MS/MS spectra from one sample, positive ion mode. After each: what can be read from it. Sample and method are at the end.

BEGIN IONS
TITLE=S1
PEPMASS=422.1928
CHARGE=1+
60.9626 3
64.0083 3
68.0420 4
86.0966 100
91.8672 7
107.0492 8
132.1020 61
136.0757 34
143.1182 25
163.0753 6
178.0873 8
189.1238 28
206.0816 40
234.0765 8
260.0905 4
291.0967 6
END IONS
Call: Likely formula C20H27N3O7 ([M+H]+, ion C20H28N3O7+). Likely class: Polypeptides. (p = 0.99). It comes off at 3.3 min.
Annotated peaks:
  86.0966 C5H12N+
  107.0492 C7H7O+
  132.1020 C6H14NO2+
  136.0757 C8H10NO+
  143.1182 C7H15N2O+
  163.0753 C10H11O2+
  178.0873 C10H12NO2+
  189.1238 C8H17N2O3+
  206.0816 C11H12NO3+
  234.0765 C12H12NO4+
  291.0967 C14H15N2O5+

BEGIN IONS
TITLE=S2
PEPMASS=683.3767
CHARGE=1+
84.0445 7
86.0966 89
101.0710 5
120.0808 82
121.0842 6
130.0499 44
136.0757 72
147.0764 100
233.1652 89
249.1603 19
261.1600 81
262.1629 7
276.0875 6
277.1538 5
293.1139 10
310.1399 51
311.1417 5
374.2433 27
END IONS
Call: Likely formula C35H50N6O8 ([M+H]+, ion C35H51N6O8+). (p = 1.00). It comes off at 3.4 min.
Annotated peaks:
  84.0445 C4H6NO+
  86.0966 C5H12N+
  101.0710 C4H9N2O+
  120.0808 C8H10N+
  130.0499 C5H8NO3+
  136.0757 C8H10NO+
  147.0764 C5H11N2O3+
  233.1652 C14H21N2O+
  249.1603 C14H21N2O2+
  261.1600 C15H21N2O2+
  310.1399 C14H20N3O5+
  374.2433 C21H32N3O3+

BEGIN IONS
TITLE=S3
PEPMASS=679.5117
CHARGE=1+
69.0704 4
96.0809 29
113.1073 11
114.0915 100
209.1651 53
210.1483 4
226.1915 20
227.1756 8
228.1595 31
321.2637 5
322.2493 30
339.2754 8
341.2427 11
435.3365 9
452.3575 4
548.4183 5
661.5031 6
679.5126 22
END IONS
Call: Ion formula C36H67N6O6+; adduct and structure open. Likely class: Lactams. (p = 0.90). It comes off at 3.3 min.
Annotated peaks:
  69.0704 C5H9+
  96.0809 C6H10N+
  113.1073 C6H13N2+
  114.0915 C6H12NO+
  209.1651 C12H21N2O+
  226.1915 C12H24N3O+
  227.1756 C12H23N2O2+
  228.1595 C12H22NO3+
  321.2637 C17H37O5+
  322.2493 C18H32N3O2+
  339.2754 C18H35N4O2+
  548.4183 C30H54N5O4+
  661.5031 C36H65N6O5+ (H2O lost)
  679.5126 C36H67N6O6+ precursor

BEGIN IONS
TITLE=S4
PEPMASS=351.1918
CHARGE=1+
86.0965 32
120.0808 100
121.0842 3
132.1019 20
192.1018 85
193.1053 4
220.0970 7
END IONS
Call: Likely formula C18H26N2O5 ([M+H]+, ion C18H27N2O5+). Likely class: Carboxylic acids and derivatives. (p = 1.00). It comes off at 3.8 min.
Annotated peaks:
  86.0965 C5H12N+
  120.0808 C8H10N+
  132.1019 C6H14NO2+
  192.1018 C11H14NO2+
  220.0970 C12H14NO3+

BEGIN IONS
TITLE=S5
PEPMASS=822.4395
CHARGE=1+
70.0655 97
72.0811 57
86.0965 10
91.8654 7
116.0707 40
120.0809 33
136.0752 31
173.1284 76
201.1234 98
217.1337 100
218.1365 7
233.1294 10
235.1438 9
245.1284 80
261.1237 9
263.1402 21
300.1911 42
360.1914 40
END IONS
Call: Ion formula C42H60N7O10+; adduct and structure open. Likely class: Carboxylic acids and derivatives. (p = 0.99). It comes off at 3.7 min.
Annotated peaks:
  70.0655 C4H8N+
  72.0811 C4H10N+
  86.0965 C5H12N+
  116.0707 C5H10NO2+
  120.0809 C8H10N+
  136.0752 C8H10NO+
  173.1284 C8H17N2O2+
  201.1234 C9H17N2O3+
  217.1337 C13H17N2O+
  233.1294 C13H17N2O2+
  235.1438 C13H19N2O2+
  245.1284 C14H17N2O2+
  261.1237 C14H17N2O3+
  300.1911 C14H26N3O4+
  360.1914 C19H26N3O4+

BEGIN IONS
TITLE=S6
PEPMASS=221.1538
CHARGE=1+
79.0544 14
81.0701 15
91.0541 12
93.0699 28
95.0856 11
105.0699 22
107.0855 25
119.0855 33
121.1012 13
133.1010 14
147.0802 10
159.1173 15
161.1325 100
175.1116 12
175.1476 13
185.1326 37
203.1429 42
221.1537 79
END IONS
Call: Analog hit: Walleminone | C=C1CC(O)C(O)C(C)C(=O)CC2C1CC2(C)C | [M+H-H2O]+ | delta -14.0157 | -CH2. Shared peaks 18, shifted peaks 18. Ion formula C14H21O2+. The scaffold is a hypothesis. It comes off at 3.6 min.
Annotated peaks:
  79.0544 C6H7+
  81.0701 C6H9+
  91.0541 C7H7+
  93.0699 C7H9+
  95.0856 C7H11+
  105.0699 C8H9+
  107.0855 C8H11+
  119.0855 C9H11+
  121.1012 C9H13+
  133.1010 C10H13+ (C4H8O2 lost)
  147.0802 C10H11O+ (C4H10O lost)
  159.1173 C12H15+ (C2H6O2 lost)
  161.1325 C12H17+ (C2H4O2 lost)
  175.1116 C12H15O+ (C2H6O lost)
  175.1476 C13H19+ (CH2O2 lost)
  185.1326 C14H17+ (2 H2O lost)
  203.1429 C14H19O+ (H2O lost)
  221.1537 C14H21O2+ precursor

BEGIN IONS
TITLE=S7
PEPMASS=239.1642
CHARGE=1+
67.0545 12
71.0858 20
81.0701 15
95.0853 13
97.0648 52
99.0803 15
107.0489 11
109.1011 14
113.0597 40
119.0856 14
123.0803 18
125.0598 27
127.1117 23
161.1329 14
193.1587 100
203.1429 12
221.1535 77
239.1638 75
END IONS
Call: Ion formula C14H23O3+; adduct and structure open. (p = 1.00). It comes off at 3.8 min.
Annotated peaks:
  67.0545 C5H7+
  71.0858 C5H11+
  81.0701 C6H9+
  95.0853 C7H11+
  97.0648 C6H9O+
  99.0803 C6H11O+
  107.0489 C7H7O+
  109.1011 C8H13+
  113.0597 C6H9O2+
  119.0856 C9H11+
  123.0803 C8H11O+
  125.0598 C7H9O2+
  127.1117 C8H15O+
  161.1329 C12H17+ (C2H6O3 lost)
  193.1587 C13H21O+ (CH2O2 lost)
  203.1429 C14H19O+ (2 H2O lost)
  221.1535 C14H21O2+ (H2O lost)
  239.1638 C14H23O3+ precursor

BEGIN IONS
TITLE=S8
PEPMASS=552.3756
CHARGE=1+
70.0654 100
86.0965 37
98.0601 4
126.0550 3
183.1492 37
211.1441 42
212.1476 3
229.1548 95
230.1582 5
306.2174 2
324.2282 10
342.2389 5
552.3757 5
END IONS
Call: Likely formula C28H49N5O6 ([M+H]+, ion C28H50N5O6+). Likely class: Carboxylic acids and derivatives. (p = 0.99). It comes off at 3.7 min.
Annotated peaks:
  70.0654 C4H8N+
  86.0965 C5H12N+
  183.1492 C10H19N2O+
  211.1441 C11H19N2O2+
  229.1548 C11H21N2O3+
  324.2282 C17H30N3O3+
  342.2389 C17H32N3O4+
  552.3757 C28H50N5O6+ precursor
Candidates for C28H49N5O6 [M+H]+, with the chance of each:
  CC(C)CC(N)C(=O)N1CCCC1C(=O)NC(CC(C)C)C(=O)N1CCCC1C(=O)NC(CC(C)C)C(=O)O: 0.22
  CCC(C)C(N)C(=O)N1CCCC1C(=O)NC(C(=O)N1CCCC1C(=O)NC(C(=O)O)C(C)CC)C(C)CC (in silico): 0.14
  other: 0.64

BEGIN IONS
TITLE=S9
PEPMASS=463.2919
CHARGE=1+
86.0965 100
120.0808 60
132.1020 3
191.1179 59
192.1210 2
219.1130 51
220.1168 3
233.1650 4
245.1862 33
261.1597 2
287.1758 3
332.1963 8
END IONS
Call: Likely formula C24H38N4O5 ([M+H]+, ion C24H39N4O5+). Likely class: Polypeptides. (p = 1.00). It comes off at 3.6 min.
Annotated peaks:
  86.0965 C5H12N+
  120.0808 C8H10N+
  191.1179 C11H15N2O+
  219.1130 C12H15N2O2+
  245.1862 C12H25N2O3+
  332.1963 C18H26N3O3+
Candidates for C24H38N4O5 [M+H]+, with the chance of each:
  CC(C)CC(NC(=O)C(CC(C)C)NC(=O)C(Cc1ccccc1)NC(=O)C(C)N)C(=O)O (in silico): 0.14
  CCC(C)C(NC(=O)C(CC(C)C)NC(=O)C(Cc1ccccc1)NC(=O)C(C)N)C(=O)O (in silico): 0.04
  other: 0.82

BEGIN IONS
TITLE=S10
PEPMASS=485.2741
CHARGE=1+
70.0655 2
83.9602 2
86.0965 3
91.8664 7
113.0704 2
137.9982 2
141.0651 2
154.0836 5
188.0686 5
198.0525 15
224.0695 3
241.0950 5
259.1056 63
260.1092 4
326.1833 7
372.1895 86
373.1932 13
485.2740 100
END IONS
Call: Likely formula C24H38N4O5 ([M+Na]+, ion C24H38N4NaO5+). Likely class: Polypeptides. (p = 0.98). It comes off at 3.6 min.
Annotated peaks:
  86.0965 C5H12N+
  154.0836 C6H13NNaO2+
  188.0686 C9H11NNaO2+
  198.0525 C10H9NNaO2+
  241.0950 C12H14N2NaO2+
  259.1056 C12H16N2NaO3+
  326.1833 C17H25N3NaO2+
  372.1895 C18H27N3NaO4+
  485.2740 C24H38N4NaO5+ precursor
Candidates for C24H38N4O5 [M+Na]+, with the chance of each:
  CCC(C)C(NC(=O)C(Cc1ccccc1)NC(=O)C(C)N)C(=O)NC(CC(C)C)C(=O)O (in silico): 0.06
  CCC(C)C(NC(=O)C(NC(=O)C(Cc1ccccc1)NC(=O)C(C)N)C(C)CC)C(=O)O (in silico): 0.04
  other: 0.90

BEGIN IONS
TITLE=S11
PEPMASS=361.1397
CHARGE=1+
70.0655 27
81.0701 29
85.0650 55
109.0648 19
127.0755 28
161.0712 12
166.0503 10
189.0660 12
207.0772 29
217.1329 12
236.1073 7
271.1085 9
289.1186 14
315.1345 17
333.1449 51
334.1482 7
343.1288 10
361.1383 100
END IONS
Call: Ion formula C18H21N2O6+; adduct and structure open. (p = 0.99). It comes off at 3.5 min.
Annotated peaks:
  70.0655 C4H8N+
  81.0701 C6H9+
  85.0650 C5H9O+
  109.0648 C7H9O+
  127.0755 C7H11O2+
  161.0712 C9H9N2O+
  166.0503 C8H8NO3+
  189.0660 C10H9N2O2+
  207.0772 C10H11N2O3+
  217.1329 C13H17N2O+
  236.1073 C16H14NO+
  271.1085 C15H15N2O3+ (C3H6O3 lost)
  289.1186 C15H17N2O4+ (C3H4O2 lost)
  315.1345 C17H19N2O4+ (CH2O2 lost)
  333.1449 C17H21N2O5+ (CO lost)
  343.1288 C18H19N2O5+ (H2O lost)
  361.1383 C18H21N2O6+ precursor

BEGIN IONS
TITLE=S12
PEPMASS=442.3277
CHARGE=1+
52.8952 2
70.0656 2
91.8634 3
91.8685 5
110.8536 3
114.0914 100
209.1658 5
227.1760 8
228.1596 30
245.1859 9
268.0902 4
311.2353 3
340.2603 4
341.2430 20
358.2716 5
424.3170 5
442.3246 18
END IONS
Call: Likely formula C23H43N3O5 ([M+H]+, ion C23H44N3O5+). (p = 0.81). It comes off at 3.7 min.
Annotated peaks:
  114.0914 C6H12NO+
  209.1658 C12H21N2O+
  227.1760 C12H23N2O2+
  228.1596 C12H22NO3+
  245.1859 C12H25N2O3+
  340.2603 C18H34N3O3+
  341.2430 C18H33N2O4+
  424.3170 C23H42N3O4+ (H2O lost)
  442.3246 C23H44N3O5+ precursor

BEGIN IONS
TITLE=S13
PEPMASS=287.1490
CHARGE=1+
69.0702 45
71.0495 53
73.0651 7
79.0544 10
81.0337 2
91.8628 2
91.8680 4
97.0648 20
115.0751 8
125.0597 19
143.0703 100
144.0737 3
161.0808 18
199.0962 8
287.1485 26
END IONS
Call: Ion formula probably C14H23O6+. (p = 0.64). It comes off at 3.8 min.
Annotated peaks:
  69.0702 C5H9+
  71.0495 C4H7O+
  73.0651 C4H9O+
  79.0544 C6H7+
  97.0648 C6H9O+
  115.0751 C6H11O2+
  125.0597 C7H9O2+
  143.0703 C7H11O3+
  161.0808 C7H13O4+
  199.0962 C10H15O4+ (C4H8O2 lost)
  287.1485 C14H23O6+ precursor

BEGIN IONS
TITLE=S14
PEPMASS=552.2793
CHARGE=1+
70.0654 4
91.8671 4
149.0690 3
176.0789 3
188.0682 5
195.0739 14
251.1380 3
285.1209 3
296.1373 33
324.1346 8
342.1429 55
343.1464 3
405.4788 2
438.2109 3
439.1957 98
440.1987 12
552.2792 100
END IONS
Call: Likely formula C27H39N5O6 ([M+Na]+, ion C27H39N5NaO6+). Likely class: Polypeptides. (p = 0.96). It comes off at 3.3 min.
Annotated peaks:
  188.0682 C9H11NNaO2+
  195.0739 C7H12N2NaO3+
  296.1373 C15H19N3NaO2+
  324.1346 C18H18N3O3+
  342.1429 C16H21N3NaO4+
  439.1957 C21H28N4NaO5+
  552.2792 C27H39N5NaO6+ precursor
Candidates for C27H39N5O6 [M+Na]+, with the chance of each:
  CCC(C)C(NC(=O)C1CCCN1C(=O)C(Cc1ccccc1)NC(=O)C1CCCN1C(=O)CN)C(=O)O: 0.48
  CC(C)CC(NC(=O)C1CCCN1C(=O)C(Cc1ccccc1)NC(=O)C1CCCN1C(=O)CN)C(=O)O: 0.11
  other: 0.41

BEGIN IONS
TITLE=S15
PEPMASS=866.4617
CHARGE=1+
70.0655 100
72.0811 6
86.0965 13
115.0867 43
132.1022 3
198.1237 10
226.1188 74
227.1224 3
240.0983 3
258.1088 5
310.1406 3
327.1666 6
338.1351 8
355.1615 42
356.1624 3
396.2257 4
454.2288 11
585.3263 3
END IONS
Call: Ion formula C39H64N9O13+; adduct and structure open. Likely class: Polypeptides. (p = 0.93). It comes off at 3.5 min.
Annotated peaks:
  70.0655 C4H8N+
  72.0811 C4H10N+
  86.0965 C5H12N+
  115.0867 C5H11N2O+
  198.1237 C9H16N3O2+
  226.1188 C10H16N3O3+
  258.1088 C10H16N3O5+
  327.1666 C14H23N4O5+
  338.1351 C15H20N3O6+
  355.1615 C15H23N4O6+

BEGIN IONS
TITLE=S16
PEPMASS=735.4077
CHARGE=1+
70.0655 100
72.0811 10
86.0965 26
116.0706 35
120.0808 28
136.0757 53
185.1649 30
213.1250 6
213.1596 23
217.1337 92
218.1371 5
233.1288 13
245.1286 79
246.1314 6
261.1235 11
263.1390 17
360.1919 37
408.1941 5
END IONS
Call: Likely formula C39H54N6O8 ([M+H]+, ion C39H55N6O8+). Likely class: Polypeptides. (p = 0.97). It comes off at 3.6 min.
Annotated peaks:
  70.0655 C4H8N+
  72.0811 C4H10N+
  86.0965 C5H12N+
  116.0706 C5H10NO2+
  120.0808 C8H10N+
  136.0757 C8H10NO+
  185.1649 C10H21N2O+
  213.1596 C11H21N2O2+
  217.1337 C13H17N2O+
  233.1288 C13H17N2O2+
  245.1286 C14H17N2O2+
  261.1235 C14H17N2O3+
  263.1390 C14H19N2O3+
  360.1919 C19H26N3O4+
Candidates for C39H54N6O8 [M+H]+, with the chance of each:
  CC(C)CC(N)C(=O)NC(C(=O)NC(Cc1ccc(O)cc1)C(=O)N1CCCC1C(=O)NC(Cc1ccccc1)C(=O)N1CCCC1C(=O)O)C(C)C: 0.51
  other: 0.49

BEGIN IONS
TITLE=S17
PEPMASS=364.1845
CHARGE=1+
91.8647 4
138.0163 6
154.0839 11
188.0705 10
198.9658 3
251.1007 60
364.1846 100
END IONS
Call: Likely formula C16H27N3O5 ([M+Na]+, ion C16H27N3NaO5+). (p = 0.97). It comes off at 3.4 min.
Annotated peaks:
  138.0163 C4H5NNaO3+
  154.0839 C6H13NNaO2+
  188.0705 C11H10NO2+
  251.1007 C10H16N2NaO4+
  364.1846 C16H27N3NaO5+ precursor

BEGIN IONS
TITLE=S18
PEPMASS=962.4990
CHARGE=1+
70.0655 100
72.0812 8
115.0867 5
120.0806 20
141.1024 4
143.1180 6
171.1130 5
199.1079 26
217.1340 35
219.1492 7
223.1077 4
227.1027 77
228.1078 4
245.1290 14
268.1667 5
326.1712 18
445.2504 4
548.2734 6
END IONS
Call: Likely formula C48H67N9O12 ([M+H]+, ion C48H68N9O12+). (p = 0.91). It comes off at 3.8 min.
Annotated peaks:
  70.0655 C4H8N+
  72.0812 C4H10N+
  115.0867 C5H11N2O+
  120.0806 C8H10N+
  141.1024 C7H13N2O+
  143.1180 C7H15N2O+
  171.1130 C8H15N2O2+
  199.1079 C9H15N2O3+
  217.1340 C13H17N2O+
  219.1492 C13H19N2O+
  223.1077 C11H15N2O3+
  227.1027 C10H15N2O4+
  245.1290 C14H17N2O2+
  326.1712 C15H24N3O5+
  548.2734 C27H34N9O4+
Candidates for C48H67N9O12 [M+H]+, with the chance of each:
  CC(NC(=O)C(N)C(C)C)C(=O)N1CCCC1C(=O)NC(Cc1ccccc1)C(=O)N1CCCC1C(=O)NC(CCC(=O)O)C(=O)NC(C(=O)NC(Cc1ccccc1)C(=O)NCC(=O)O)C(C)C (in silico): 0.10
  other: 0.90

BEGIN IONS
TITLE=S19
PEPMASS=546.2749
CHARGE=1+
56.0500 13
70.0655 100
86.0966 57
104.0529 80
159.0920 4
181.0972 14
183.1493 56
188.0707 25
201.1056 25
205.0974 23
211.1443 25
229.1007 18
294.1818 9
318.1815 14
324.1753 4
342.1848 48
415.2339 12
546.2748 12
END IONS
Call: Likely formula C27H39N5O5S ([M+H]+, ion C27H40N5O5S+). (p = 1.00). It comes off at 3.5 min.
Annotated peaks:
  56.0500 C3H6N+
  70.0655 C4H8N+
  86.0966 C5H12N+
  104.0529 C4H10NS+
  159.0920 C10H11N2+
  181.0972 C9H13N2O2+
  183.1493 C10H19N2O+
  188.0707 C11H10NO2+
  201.1056 C9H17N2OS+
  205.0974 C11H13N2O2+
  211.1443 C11H19N2O2+
  294.1818 C15H24N3O3+
  318.1815 C17H24N3O3+
  415.2339 C22H31N4O4+
  546.2748 C27H40N5O5S+ precursor
Candidates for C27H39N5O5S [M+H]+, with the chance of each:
  CSCCC(N)C(=O)N1CCCC1C(=O)NC(CC(C)C)C(=O)NC(Cc1c[nH]c2ccccc12)C(=O)O (in silico): 0.08
  CCC(C)C(NC(=O)C1CCCN1C(=O)C(N)CCSC)C(=O)NC(Cc1c[nH]c2ccccc12)C(=O)O (in silico): 0.06
  other: 0.86

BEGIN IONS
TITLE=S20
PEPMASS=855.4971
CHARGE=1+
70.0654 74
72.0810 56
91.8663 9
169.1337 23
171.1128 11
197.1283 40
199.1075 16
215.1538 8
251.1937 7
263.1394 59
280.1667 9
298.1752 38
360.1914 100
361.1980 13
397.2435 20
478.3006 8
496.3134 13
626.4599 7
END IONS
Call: Likely formula C43H66N8O10 ([M+H]+, ion C43H67N8O10+). Likely class: Polypeptides. (p = 0.90). It comes off at 3.6 min.
Annotated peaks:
  70.0654 C4H8N+
  72.0810 C4H10N+
  169.1337 C9H17N2O+
  171.1128 C8H15N2O2+
  197.1283 C10H17N2O2+
  199.1075 C9H15N2O3+
  215.1538 C14H19N2+
  263.1394 C14H19N2O3+
  298.1752 C12H22N6O3+•
  360.1914 C19H26N3O4+
  397.2435 C18H37O9+
  478.3006 C23H44NO9+
  496.3134 C24H42N5O6+
Candidates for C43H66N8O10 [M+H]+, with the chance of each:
  CC(C)C(NC(=O)C(NC(=O)C1CCCN1C(=O)C(N)C(C)O)C(C)C)C(=O)NC(C(=O)N1CCCC1C(=O)N1CCCC1C(=O)NC(Cc1ccccc1)C(=O)O)C(C)C: 0.51
  other: 0.49

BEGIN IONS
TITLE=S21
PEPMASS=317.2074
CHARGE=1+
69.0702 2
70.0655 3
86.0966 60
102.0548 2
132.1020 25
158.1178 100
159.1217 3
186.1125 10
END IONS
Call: Likely formula C15H28N2O5 ([M+H]+, ion C15H29N2O5+). Likely class: Carboxylic acids and derivatives. (p = 0.99). It comes off at 3.4 min.
Annotated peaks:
  86.0966 C5H12N+
  132.1020 C6H14NO2+
  158.1178 C8H16NO2+
  186.1125 C9H16NO3+

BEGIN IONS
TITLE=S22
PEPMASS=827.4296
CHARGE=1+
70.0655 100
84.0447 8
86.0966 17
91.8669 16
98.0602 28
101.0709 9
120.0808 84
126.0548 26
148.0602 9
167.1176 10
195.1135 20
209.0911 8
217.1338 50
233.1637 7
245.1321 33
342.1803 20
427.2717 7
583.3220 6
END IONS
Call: Likely formula C40H58N8O11 ([M+H]+, ion C40H59N8O11+). (p = 0.90). It comes off at 3.8 min.
Annotated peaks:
  70.0655 C4H8N+
  84.0447 C4H6NO+
  86.0966 C5H12N+
  98.0602 C5H8NO+
  101.0709 C4H9N2O+
  120.0808 C8H10N+
  126.0548 C6H8NO2+
  148.0602 C5H10NO4+
  167.1176 C9H15N2O+
  195.1135 C10H15N2O2+
  217.1338 C13H17N2O+
  342.1803 C17H22N6O2+•
  583.3220 C29H47N2O10+

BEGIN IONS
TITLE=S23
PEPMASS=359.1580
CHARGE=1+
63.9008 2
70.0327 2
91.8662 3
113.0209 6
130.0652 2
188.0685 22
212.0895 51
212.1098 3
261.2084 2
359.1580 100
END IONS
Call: Likely formula C17H24N2O5 ([M+Na]+, ion C17H24N2NaO5+). Likely class: Carboxylic acids and derivatives. This ion alone may not settle the call. (p = 0.91). It comes off at 3.4 min.
Annotated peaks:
  113.0209 C3H6NaO3+
  130.0652 C9H8N+
  188.0685 C9H11NNaO2+
  212.0895 C8H15NNaO4+
  359.1580 C17H24N2NaO5+ precursor

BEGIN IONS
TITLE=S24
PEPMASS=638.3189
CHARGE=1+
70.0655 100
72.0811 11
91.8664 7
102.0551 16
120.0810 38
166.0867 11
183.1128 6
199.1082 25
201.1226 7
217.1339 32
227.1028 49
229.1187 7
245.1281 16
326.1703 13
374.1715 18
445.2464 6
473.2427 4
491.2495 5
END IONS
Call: Likely formula C33H43N5O8 ([M+H]+, ion C33H44N5O8+). (p = 1.00). It comes off at 3.5 min.
Annotated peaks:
  70.0655 C4H8N+
  72.0811 C4H10N+
  102.0551 C4H8NO2+
  120.0810 C8H10N+
  166.0867 C9H12NO2+
  183.1128 C9H15N2O2+
  199.1082 C9H15N2O3+
  201.1226 C9H17N2O3+
  217.1339 C13H17N2O+
  227.1028 C10H15N2O4+
  229.1187 C10H17N2O4+
  245.1281 C14H17N2O2+
  326.1703 C15H24N3O5+
  374.1715 C19H24N3O5+
  491.2495 C24H35N4O7+
Candidates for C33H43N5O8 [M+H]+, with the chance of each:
  CC(C)C(NC(=O)C(CCC(=O)O)NC(=O)C1CCCN1C(=O)C(N)Cc1ccccc1)C(=O)NC(Cc1ccccc1)C(=O)O (in silico): 0.19
  other: 0.81

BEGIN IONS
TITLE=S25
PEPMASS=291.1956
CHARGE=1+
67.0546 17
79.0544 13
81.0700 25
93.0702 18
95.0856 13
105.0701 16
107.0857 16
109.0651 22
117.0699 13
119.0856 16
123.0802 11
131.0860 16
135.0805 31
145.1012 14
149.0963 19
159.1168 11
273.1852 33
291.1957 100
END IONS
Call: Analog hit: FA 18:3;O2 | [M+H-H2O]+ | delta -2.0157 | -H2. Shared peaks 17, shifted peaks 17. That gives C18H27O3+. The scaffold is a hypothesis. It comes off at 3.6 min.
Annotated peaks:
  67.0546 C5H7+
  79.0544 C6H7+
  81.0700 C6H9+
  93.0702 C7H9+
  95.0856 C7H11+
  105.0701 C8H9+
  107.0857 C8H11+
  109.0651 C7H9O+
  117.0699 C9H9+
  119.0856 C9H11+
  123.0802 C8H11O+
  131.0860 C10H11+
  135.0805 C9H11O+
  145.1012 C11H13+
  149.0963 C10H13O+
  159.1168 C12H15+
  273.1852 C18H25O2+ (H2O lost)
  291.1957 C18H27O3+ precursor

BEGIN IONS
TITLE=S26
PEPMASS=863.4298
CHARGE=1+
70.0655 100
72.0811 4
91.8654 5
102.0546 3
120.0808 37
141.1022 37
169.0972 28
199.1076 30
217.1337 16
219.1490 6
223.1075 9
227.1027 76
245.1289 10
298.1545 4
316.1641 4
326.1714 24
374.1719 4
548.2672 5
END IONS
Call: Likely formula C43H58N8O11 ([M+H]+, ion C43H59N8O11+). Likely class: Polypeptides. (p = 0.95). It comes off at 3.6 min.
Annotated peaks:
  70.0655 C4H8N+
  72.0811 C4H10N+
  120.0808 C8H10N+
  141.1022 C7H13N2O+
  169.0972 C8H13N2O2+
  199.1076 C9H15N2O3+
  217.1337 C13H17N2O+
  219.1490 C13H19N2O+
  223.1075 C11H15N2O3+
  227.1027 C10H15N2O4+
  245.1289 C14H17N2O2+
  326.1714 C15H24N3O5+

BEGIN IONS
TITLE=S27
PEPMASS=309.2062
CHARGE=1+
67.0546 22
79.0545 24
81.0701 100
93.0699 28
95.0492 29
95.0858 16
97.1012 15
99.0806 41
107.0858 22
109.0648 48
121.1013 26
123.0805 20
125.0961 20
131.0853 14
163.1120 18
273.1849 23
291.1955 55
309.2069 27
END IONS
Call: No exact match. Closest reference: FA 18:3;O2 ([M+H-H2O]+ 293.2111), shifted by +15.9949 (+O). 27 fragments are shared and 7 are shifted. That gives C18H29O4+. Probably an extra oxygen (hydroxylated or oxidized form); the site is not known. The scaffold is a hypothesis. It comes off at 3.5 min.
Annotated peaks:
  67.0546 C5H7+
  79.0545 C6H7+
  81.0701 C6H9+
  93.0699 C7H9+
  95.0492 C6H7O+
  95.0858 C7H11+
  97.1012 C7H13+
  99.0806 C6H11O+
  107.0858 C8H11+
  109.0648 C7H9O+
  121.1013 C9H13+
  123.0805 C8H11O+
  125.0961 C8H13O+
  131.0853 C10H11+
  163.1120 C11H15O+
  291.1955 C18H27O3+ (H2O lost)
  309.2069 C18H29O4+ precursor

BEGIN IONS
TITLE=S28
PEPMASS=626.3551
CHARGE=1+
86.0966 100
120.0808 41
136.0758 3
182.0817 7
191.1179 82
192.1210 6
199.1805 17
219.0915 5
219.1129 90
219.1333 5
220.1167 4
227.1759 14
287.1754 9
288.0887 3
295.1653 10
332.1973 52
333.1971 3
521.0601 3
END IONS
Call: Likely formula C33H47N5O7 ([M+H]+, ion C33H48N5O7+). (p = 1.00). It comes off at 3.7 min.
Annotated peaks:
  86.0966 C5H12N+
  120.0808 C8H10N+
  182.0817 C9H12NO3+
  191.1179 C11H15N2O+
  199.1805 C11H23N2O+
  219.0915 C15H11N2+
  219.1129 C12H15N2O2+
  219.1333 C9H19N2O4+
  227.1759 C12H23N2O2+
  287.1754 C17H23N2O2+
  295.1653 C15H23N2O4+
  332.1973 C18H26N3O3+
Candidates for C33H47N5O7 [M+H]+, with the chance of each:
  CC(C)CC(NC(=O)C(CC(C)C)NC(=O)C(Cc1ccccc1)NC(=O)C(C)N)C(=O)NC(Cc1ccc(O)cc1)C(=O)O (in silico): 0.10
  other: 0.90

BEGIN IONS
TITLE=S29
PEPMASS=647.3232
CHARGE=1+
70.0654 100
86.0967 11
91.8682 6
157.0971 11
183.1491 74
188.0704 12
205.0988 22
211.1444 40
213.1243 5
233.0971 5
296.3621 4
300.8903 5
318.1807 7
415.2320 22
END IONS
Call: Likely formula C31H46N6O7S ([M+H]+, ion C31H47N6O7S+). (p = 1.00). It comes off at 3.6 min.
Annotated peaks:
  70.0654 C4H8N+
  86.0967 C5H12N+
  157.0971 C7H13N2O2+
  183.1491 C10H19N2O+
  188.0704 C11H10NO2+
  211.1444 C11H19N2O2+
  213.1243 C10H17N2O3+
  233.0971 C17H13O+
  318.1807 C17H24N3O3+

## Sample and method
Organism: Pseudomonas psychrophila
Mass spectrometer: Q Exactive
Study design: Extracts of Pseudomonas psychrophila isolates from cheese were profiled by untargeted LC-MS/MS. Some cultures were grown with added iron (3 mM Fe), alongside blanks and standard mixes.
Preparation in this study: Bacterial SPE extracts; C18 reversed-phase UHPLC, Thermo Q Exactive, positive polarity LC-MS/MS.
Method: C18 RP, positive, Q Exactive
Treatment: 3 mM iron added
Dose: 3 mM
Study: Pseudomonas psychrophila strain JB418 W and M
Tags: bacteria, cheese culture
